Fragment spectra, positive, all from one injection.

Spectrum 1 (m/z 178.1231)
88.022 3
91.056 12 C7H7+ (C4H9NO lost)
97.993 2
98.985 2
116.003 2
119.049 46 C8H7O+ (C3H9N lost)
120.053 4
121.065 3 C8H9O+ (C3H7N lost)
147.046 2
155.975 5
161.062 1
172.952 4
174.987 6
178.122 100 C11H16NO+ precursor
Annotation: Ion formula C11H16NO+; adduct and structure open. (p = 1.00). Observed at 3.2 min.

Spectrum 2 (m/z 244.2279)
83.087 3 C6H11+
84.082 3 C5H10N+
84.961 2
86.098 2
114.129 2
128.145 7 C8H18N+
198.221 64 C13H28N+ (CH2O2 lost)
199.225 12
240.914 4
244.227 100 C14H30NO2+ precursor
Annotation: Likely formula C14H29NO2 ([M+H]+, ion C14H30NO2+). Likely class: Carboxylic acids and derivatives. (p = 0.96). Observed at 3.3 min.

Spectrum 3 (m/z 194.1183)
89.060 7
107.049 3 C7H7O+ (C4H9NO lost)
109.959 1
113.964 7
131.974 4
133.086 2
135.044 48 C8H7O2+ (C3H9N lost)
136.047 5
170.973 1
172.952 2
194.117 100 C11H16NO2+ precursor
Annotation: Ion formula C11H16NO2+; adduct and structure open. (p = 0.99). Observed at 3.3 min.

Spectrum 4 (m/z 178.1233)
88.022 2
91.055 13 C7H7+ (C4H9NO lost)
97.993 2
98.986 2
116.003 2
119.049 46 C8H7O+ (C3H9N lost)
120.053 4
121.066 2 C8H9O+ (C3H7N lost)
146.963 1
147.046 1
155.975 5
172.952 5
174.985 7
178.122 100 C11H16NO+ precursor
Annotation: Ion formula C11H16NO+; adduct and structure open. (p = 1.00). Observed at 3.3 min.

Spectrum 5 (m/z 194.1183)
89.060 6
107.049 3 C7H7O+ (C4H9NO lost)
109.959 1
113.964 6
121.101 1
131.974 4
133.086 2
135.044 48 C8H7O2+ (C3H9N lost)
136.047 5
170.973 1
172.953 1
172.977 1
194.117 100 C11H16NO2+ precursor
Annotation: Ion formula C11H16NO2+; adduct and structure open. (p = 0.99). Observed at 3.4 min.

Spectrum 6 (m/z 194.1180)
89.060 7
95.086 1
107.050 3 C7H7O+ (C4H9NO lost)
109.959 2
113.964 6
131.974 4
133.086 1
135.044 47 C8H7O2+ (C3H9N lost)
136.047 5
138.066 1
170.973 1
172.953 1
194.117 100 C11H16NO2+ precursor
Annotation: Ion formula C11H16NO2+; adduct and structure open. (p = 0.99). Observed at 3.5 min.

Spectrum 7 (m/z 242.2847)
83.087 3 C6H11+
84.082 4
86.098 3 C5H12N+
95.050 1
105.034 29
106.038 3
114.128 5 C7H16N+
123.118 1
128.143 7 C8H18N+
158.193 3
186.224 4
198.221 41 C13H28N+ (C3H8 lost)
226.183 1
242.284 100 C16H36N+ precursor
Annotation: Ion formula C16H36N+; adduct and structure open. Likely class: Organonitrogen compounds. (p = 0.97). Observed at 3.5 min.

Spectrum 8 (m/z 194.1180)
89.060 8
107.049 3 C7H7O+ (C4H9NO lost)
109.959 1
113.964 8
131.974 4
133.086 2
135.044 51 C8H7O2+ (C3H9N lost)
136.047 5
170.972 1
172.953 2
194.117 100 C11H16NO2+ precursor
Annotation: Ion formula C11H16NO2+; adduct and structure open. (p = 0.99). Observed at 3.6 min.

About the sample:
MS platform: Q Exactive
Study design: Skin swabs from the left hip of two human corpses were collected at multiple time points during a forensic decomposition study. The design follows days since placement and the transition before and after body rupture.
Sample: run type: blank
Project: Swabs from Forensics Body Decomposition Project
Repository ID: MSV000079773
